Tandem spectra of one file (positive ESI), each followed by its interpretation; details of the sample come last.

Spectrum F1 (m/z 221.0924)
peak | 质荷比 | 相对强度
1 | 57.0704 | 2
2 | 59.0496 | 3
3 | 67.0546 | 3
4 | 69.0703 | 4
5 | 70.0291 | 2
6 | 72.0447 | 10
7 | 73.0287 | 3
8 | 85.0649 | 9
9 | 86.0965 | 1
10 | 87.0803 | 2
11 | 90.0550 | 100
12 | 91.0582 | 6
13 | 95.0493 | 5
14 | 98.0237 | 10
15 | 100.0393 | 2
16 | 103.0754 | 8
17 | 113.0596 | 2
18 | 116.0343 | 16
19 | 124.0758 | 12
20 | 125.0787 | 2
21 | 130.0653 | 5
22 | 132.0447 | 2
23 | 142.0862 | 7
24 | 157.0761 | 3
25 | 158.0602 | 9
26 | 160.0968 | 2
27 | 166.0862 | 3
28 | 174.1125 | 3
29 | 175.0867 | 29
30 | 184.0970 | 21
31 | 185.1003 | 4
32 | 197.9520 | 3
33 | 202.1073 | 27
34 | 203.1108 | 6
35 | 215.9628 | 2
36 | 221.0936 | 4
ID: Ion formula probably C11H13N2O3+. Estimated probability 0.69. tR 0.5 min.
Possible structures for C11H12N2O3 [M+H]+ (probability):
- Oxindolylalanine, NC(CC1C(=O)Nc2ccccc21)C(=O)O, p=15%
- something else, p=85%
Annotated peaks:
- 221.0936: C11H13N2O3+ precursor
- 175.0867: C10H11N2O+ (loss of CH2O2)
- 158.0602: C10H8NO+ (loss of CH5NO2)
- 130.0653: C9H8N+ (loss of C2H5NO3)
- 124.0758: C7H10NO+ (loss of C4H3NO2)
- 116.0343: C4H6NO3+
- 98.0237: C4H4NO2+
- 95.0493: C6H7O+
- 90.0550: C3H8NO2+
- 85.0649: C5H9O+
- 72.0447: C3H6NO+
- 69.0703: C5H9+

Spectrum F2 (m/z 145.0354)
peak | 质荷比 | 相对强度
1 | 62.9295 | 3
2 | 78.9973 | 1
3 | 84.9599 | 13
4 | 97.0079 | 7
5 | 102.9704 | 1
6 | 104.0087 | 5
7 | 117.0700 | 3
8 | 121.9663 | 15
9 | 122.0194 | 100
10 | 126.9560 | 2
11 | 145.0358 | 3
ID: No confident match or formula. tR 1.1 min.

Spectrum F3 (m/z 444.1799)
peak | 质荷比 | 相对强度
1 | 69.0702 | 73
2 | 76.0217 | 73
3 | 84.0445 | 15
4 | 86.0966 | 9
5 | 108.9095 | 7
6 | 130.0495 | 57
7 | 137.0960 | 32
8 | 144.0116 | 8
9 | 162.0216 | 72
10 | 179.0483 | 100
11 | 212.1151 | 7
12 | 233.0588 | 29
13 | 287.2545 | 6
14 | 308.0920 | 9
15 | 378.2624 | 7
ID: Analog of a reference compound (C=CC=CC=CC(=O)NC(CCC(=O)NC(CS)C(=O)NCC(=O)O)C(=O)O); mass difference +30.0470, +C2H6. Formula C19H29N3O7S, [M+H]+. Treat the relationship as a lead only. tR 2.6 min.
Annotated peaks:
- 308.0920: C10H18N3O6S+
- 233.0588: C8H13N2O4S+
- 179.0483: C5H11N2O3S+
- 162.0216: C5H8NO3S+
- 144.0116: C5H6NO2S+
- 137.0960: C9H13O+
- 130.0495: C5H8NO3+
- 84.0445: C4H6NO+
- 76.0217: C2H6NS+

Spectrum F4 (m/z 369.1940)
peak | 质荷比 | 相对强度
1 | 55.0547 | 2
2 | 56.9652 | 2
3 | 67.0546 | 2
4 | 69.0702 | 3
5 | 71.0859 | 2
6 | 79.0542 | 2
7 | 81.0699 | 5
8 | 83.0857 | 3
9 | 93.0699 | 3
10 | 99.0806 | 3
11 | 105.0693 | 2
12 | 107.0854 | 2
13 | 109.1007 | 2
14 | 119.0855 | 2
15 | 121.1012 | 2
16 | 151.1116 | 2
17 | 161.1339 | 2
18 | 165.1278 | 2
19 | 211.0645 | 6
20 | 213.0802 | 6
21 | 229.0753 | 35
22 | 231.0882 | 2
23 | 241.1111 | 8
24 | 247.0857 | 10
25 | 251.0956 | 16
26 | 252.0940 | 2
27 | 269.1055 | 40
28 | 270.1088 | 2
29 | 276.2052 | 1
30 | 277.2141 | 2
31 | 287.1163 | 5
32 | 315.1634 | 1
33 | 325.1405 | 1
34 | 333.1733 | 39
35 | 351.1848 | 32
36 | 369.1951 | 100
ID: The ion is best explained as C16H33O7S+. tR 4.4 min.
Annotated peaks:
- 369.1951: C16H33O7S+ precursor
- 351.1848: C16H31O6S+ (loss of H2O)
- 333.1733: C16H29O5S+ (loss of 2 H2O)
- 287.1163: C10H23O7S+ (loss of C6H10)
- 269.1055: C10H21O6S+
- 251.0956: C10H19O5S+
- 241.1111: C9H21O5S+
- 229.0753: C7H17O6S+
- 213.0802: C7H17O5S+
- 211.0645: C7H15O5S+
- 165.1278: C11H17O+
- 151.1116: C10H15O+
- 121.1012: C9H13+
- 119.0855: C9H11+
- 109.1007: C8H13+
- 107.0854: C8H11+
- 105.0693: C8H9+
- 99.0806: C6H11O+
- 93.0699: C7H9+
- 83.0857: C6H11+
- 81.0699: C6H9+
- 79.0542: C6H7+
- 71.0859: C5H11+
- 69.0702: C5H9+
- 67.0546: C5H7+

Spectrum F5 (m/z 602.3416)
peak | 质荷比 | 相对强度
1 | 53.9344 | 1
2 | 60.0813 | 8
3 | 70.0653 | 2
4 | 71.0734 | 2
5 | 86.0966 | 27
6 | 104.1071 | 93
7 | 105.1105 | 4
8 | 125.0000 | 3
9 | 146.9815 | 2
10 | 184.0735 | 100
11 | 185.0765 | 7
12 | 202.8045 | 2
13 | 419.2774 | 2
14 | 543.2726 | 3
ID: Ion formula C28H54NNaO9P+; adduct and structure open. Another ion of the same compound would help confirm this. Estimated probability 0.97. tR 4.9 min.
Annotated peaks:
- 104.1071: C5H14NO+
- 86.0966: C5H12N+
- 60.0813: C3H10N+

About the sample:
Sample origin: Mus musculus
Instrument: Q Exactive
Preparation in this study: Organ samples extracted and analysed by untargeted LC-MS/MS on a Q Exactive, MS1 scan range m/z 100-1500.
Sex: female
Dataset: ABX 3D Mouse Plates 22-28
